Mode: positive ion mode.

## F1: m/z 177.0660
strong (>30%): 177.0661 [C9H9N2O2+ precursor] 159.0555 [C9H7N2O+ loss of H2O]
medium (5-30%): 149.0235 135.0554 [C7H7N2O+ loss of C2H2O]
weak (<5%): 146.9613 131.0604 [C8H7N2+ loss of CH2O2] 128.9507 104.0499 [C7H6N+ loss of C2H3NO2]
ID: C9H9N2O2+; most likely C9H8N2O2 as [M+H]+. No structure assigned. Confidence 0.92. RT = 3.1 min

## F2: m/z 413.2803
strong (>30%): 272.2014 [C18H26NO+ loss of C7H11NO2] 208.1699 [C13H22NO+]
medium (5-30%): 413.2785 [C25H37N2O3+ precursor] 369.2908 [C24H37N2O+ loss of CO2] 351.2799 [C24H35N2+ loss of CH2O3] 190.1589 [C13H20N+] 162.1280 [C11H16N+]
weak (<5%): 214.1587 [C15H20N+ loss of C10H17NO3] 206.1180 [C12H16NO2+]
ID: C25H37N2O3+; most likely C25H36N2O3 as [M+H]+. No structure assigned. Confidence 0.78. RT = 3.5 min

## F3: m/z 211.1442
strong (>30%): 211.1444 [C11H19N2O2+ precursor] 193.1337 [C11H17N2O+ loss of H2O] 84.0809 [C5H10N+ loss of C6H9NO2]
medium (5-30%): 194.1180 [C11H16NO2+ loss of NH3] 100.0759 [C5H10NO+ loss of C6H9NO]
ID: C11H19N2O2+; most likely C11H18N2O2 as [M+H]+. No structure assigned. Confidence 0.77. RT = 2.9 min

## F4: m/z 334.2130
strong (>30%): 289.1551 [C16H21N2O3+ loss of C2H7N]
medium (5-30%): 150.0917 [C9H12NO+ loss of C9H16N2O2]
weak (<5%): 271.1451 [C16H19N2O2+ loss of C2H9NO]
ID: Tentative composition C18H28N3O3+. Confidence 0.80. RT = 3.6 min

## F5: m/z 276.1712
strong (>30%): 276.1714 [C15H22N3O2+ precursor]
medium (5-30%): 259.1447 [C15H19N2O2+ loss of NH3]
weak (<5%): 262.3076 258.1863 258.1591 233.1652 [C14H21N2O+ loss of HNCO] 217.1358 190.1225 [C12H16NO+ loss of C3H6N2O] 188.1081 [C12H14NO+ loss of C3H8N2O] 165.1154 139.0867 [C7H11N2O+ loss of C8H11NO] 138.0913 [C8H12NO+ loss of C7H10N2O] 137.1073 [C8H13N2+ loss of C7H9NO2] 137.0983 122.0607 [C7H8NO+ loss of C8H14N2O] 121.0652 [C8H9O+ loss of C7H13N3O] 108.0090 93.0700 [C7H9+ loss of C8H13N3O2] 86.0604 [C4H8NO+ loss of C11H14N2O]
ID: C15H22N3O2+; most likely C15H21N3O2 as [M+H]+. No structure assigned. Confidence 0.74. RT = 3.5 min.
Candidates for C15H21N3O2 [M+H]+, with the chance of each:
N#CC1(C(=O)N2CCC3NC(=O)CCC3C2)CCCC1 (0.26)
not listed (0.74)

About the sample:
Source given for the study: environmental samples
Mass spectrometer: Q Exactive
Extract: solid phase extraction (PPL), methanol
Material: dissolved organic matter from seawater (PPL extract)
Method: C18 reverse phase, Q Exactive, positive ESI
Study: Lab ETNP 2017 and 2018
Repository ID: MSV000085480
